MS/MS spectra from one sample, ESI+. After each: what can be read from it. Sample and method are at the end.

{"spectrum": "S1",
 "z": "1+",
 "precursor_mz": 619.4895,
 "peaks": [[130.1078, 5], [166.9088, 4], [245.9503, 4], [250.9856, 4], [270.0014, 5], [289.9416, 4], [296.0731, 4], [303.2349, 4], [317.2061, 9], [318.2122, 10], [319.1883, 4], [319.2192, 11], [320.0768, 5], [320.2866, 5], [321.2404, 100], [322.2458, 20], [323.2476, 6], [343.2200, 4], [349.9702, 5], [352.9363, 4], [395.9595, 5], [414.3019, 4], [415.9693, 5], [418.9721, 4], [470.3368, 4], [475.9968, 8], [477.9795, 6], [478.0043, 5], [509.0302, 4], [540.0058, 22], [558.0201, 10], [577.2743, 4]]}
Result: Ion formula C36H68NaO6+; adduct and structure open. Elutes at 7.2 min.
Assigned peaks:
317.2061: C18H30NaO3+

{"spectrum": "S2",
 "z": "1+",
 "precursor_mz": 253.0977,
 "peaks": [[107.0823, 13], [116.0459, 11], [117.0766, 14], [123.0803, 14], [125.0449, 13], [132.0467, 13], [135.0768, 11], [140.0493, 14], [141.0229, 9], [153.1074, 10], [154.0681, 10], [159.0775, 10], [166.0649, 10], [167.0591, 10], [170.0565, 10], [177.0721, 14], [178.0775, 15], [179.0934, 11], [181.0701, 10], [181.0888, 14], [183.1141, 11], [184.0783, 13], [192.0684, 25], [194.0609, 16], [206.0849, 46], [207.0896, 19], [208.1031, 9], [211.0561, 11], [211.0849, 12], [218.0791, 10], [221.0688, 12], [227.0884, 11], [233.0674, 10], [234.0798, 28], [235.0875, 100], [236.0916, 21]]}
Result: Likely formula C15H12N2O2 ([M+H]+, ion C15H13N2O2+). Elutes at 4.6 min.
Assigned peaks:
235.0875: C15H11N2O+ (H2O lost)
211.0849: C13H11N2O+ (C2H2O lost)
194.0609: C13H8NO+ (C2H5NO lost)
167.0591: C11H7N2+ (C4H6O2 lost)
166.0649: C12H8N+ (C3H5NO2 lost)
140.0493: C10H6N+

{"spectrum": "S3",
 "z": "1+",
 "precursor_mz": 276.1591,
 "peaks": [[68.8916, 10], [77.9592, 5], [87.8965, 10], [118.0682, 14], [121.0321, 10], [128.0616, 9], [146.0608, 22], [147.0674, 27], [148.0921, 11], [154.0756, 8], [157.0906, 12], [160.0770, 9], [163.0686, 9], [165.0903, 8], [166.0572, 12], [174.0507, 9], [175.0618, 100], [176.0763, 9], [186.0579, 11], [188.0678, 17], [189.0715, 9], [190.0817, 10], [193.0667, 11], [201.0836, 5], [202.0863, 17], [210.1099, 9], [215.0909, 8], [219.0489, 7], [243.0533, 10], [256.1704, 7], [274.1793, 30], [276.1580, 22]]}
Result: Likely formula C16H21NO3 ([M+H]+, ion C16H22NO3+). Elutes at 8.8 min.
Ranked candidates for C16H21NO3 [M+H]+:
3-hydroxy-2-(7-hydroxyheptyl)-1H-quinolin-4-one, OCCCCCCCc1nc2ccccc2c(O)c1O (in silico) (0.11)
none of these (0.89)
Assigned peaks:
276.1580: C16H22NO3+ precursor
202.0863: C12H12NO2+ (C4H10O lost)
165.0903: C10H13O2+
160.0770: C10H10NO+
146.0608: C9H8NO+

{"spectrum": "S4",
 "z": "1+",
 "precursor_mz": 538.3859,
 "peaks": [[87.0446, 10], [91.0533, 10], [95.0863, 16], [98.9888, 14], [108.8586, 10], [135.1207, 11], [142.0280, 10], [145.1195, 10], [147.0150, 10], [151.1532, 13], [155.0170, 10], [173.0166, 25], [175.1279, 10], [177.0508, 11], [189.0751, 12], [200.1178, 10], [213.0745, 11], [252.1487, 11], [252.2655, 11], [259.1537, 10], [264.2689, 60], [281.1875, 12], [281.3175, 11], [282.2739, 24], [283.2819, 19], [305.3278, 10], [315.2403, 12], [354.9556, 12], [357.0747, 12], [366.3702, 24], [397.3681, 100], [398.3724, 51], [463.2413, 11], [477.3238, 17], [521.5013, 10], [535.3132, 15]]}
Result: lysophosphatidylethanolamine; LPE 22:0; C27H56NO7P; [M+H]+. Branching and the place of the chain on the backbone are not determined. Elutes at 8.8 min.
Assigned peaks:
397.3681: C25H49O3+
366.3702: C24H48NO+
281.1875: C13H30O4P+
264.2689: C18H34N+
95.0863: C7H11+
91.0533: C7H7+
87.0446: C4H7O2+

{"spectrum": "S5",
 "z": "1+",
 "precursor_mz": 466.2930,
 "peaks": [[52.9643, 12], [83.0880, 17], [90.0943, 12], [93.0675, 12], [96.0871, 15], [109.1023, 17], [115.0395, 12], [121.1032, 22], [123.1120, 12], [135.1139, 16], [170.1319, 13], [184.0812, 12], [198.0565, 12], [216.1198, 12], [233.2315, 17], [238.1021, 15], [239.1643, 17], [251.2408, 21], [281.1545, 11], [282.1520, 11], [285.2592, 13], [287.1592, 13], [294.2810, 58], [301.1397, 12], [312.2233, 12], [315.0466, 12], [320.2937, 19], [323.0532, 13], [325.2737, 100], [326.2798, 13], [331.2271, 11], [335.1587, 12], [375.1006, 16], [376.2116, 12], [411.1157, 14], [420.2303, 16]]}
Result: lysophosphatidylethanolamine; LPE 17:1; C22H44NO7P; [M+H]+. Elutes at 6.6 min.
Assigned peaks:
331.2271: C21H31O3+
325.2737: C20H37O3+
320.2937: C21H38NO+
301.1397: C11H26O7P+
294.2810: C19H36NO+
285.2592: C21H33+
239.1643: C14H23O3+
115.0395: C5H7O3+
109.1023: C8H13+

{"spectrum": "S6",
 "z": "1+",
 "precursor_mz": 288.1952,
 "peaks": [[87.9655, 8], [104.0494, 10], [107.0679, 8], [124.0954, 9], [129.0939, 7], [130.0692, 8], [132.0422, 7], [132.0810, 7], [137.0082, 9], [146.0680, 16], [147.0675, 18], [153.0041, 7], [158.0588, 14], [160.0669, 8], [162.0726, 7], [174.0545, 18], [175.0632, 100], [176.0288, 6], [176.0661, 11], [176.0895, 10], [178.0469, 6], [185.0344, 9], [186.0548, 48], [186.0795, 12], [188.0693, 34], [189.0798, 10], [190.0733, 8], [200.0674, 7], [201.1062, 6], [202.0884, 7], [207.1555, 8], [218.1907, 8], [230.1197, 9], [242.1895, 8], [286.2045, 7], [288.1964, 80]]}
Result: Ion formula C18H26NO2+; adduct and structure open. Elutes at 7.9 min.
Assigned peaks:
288.1964: C18H26NO2+ precursor
242.1895: C17H24N+ (CH2O2 lost)
218.1907: C15H24N+ (C3H2O2 lost)
188.0693: C11H10NO2+
174.0545: C10H8NO2+
158.0588: C10H8NO+
132.0810: C9H10N+
104.0494: C7H6N+

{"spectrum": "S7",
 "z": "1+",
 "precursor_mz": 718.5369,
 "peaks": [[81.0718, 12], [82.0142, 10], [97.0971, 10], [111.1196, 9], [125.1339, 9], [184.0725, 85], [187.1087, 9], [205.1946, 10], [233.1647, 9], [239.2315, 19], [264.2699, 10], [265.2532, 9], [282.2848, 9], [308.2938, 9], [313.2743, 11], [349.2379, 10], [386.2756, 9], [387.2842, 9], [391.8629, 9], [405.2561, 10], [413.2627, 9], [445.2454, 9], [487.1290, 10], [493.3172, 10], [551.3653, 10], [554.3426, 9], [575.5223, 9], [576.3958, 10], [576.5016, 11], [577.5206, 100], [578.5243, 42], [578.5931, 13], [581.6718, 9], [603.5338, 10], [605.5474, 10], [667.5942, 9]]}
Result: Ion formula C39H77NO8P+; adduct and structure open. Class: Glycerophospholipids. Elutes at 8.3 min.
Assigned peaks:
577.5206: C37H69O4+
576.5016: C36H66NO4+
349.2379: C21H33O4+
313.2743: C19H37O3+
308.2938: C20H38NO+
265.2532: C18H33O+
264.2699: C18H34N+
205.1946: C15H25+
184.0725: C5H15NO4P+

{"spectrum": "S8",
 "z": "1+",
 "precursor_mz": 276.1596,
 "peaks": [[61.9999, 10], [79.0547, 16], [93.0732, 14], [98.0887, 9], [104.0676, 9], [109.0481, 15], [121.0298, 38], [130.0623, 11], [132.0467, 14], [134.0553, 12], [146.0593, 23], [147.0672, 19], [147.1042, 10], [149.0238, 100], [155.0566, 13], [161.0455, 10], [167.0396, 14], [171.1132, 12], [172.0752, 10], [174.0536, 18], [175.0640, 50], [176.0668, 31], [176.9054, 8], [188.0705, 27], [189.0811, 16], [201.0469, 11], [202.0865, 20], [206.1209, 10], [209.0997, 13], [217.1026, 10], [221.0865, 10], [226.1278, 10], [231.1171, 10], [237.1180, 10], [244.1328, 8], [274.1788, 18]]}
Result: Likely formula C16H21NO3 ([M+H]+, ion C16H22NO3+). Elutes at 7.3 min.
Ranked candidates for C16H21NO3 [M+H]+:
Methylenedioxypyrovalerone, CCCC(C(=O)c1ccc2c(c1)OCO2)N1CCCC1 (0.31)
none of these (0.69)
Assigned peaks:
244.1328: C15H18NO2+ (CH4O lost)
202.0865: C12H12NO2+ (C4H10O lost)
188.0705: C11H10NO2+ (C5H12O lost)
174.0536: C10H8NO2+
172.0752: C11H10NO+
149.0238: C8H5O3+
146.0593: C9H8NO+
121.0298: C7H5O2+
79.0547: C6H7+

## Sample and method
Study organism: Homo sapiens
Mass spectrometer: maXis
Preparation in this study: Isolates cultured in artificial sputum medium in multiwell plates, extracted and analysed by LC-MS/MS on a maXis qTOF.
This injection: material: culture; medium: artificial sputum medium
Study: CF Strains ASM Media
Keywords: Cystic Fibrosis, isolates, pathogen
Repository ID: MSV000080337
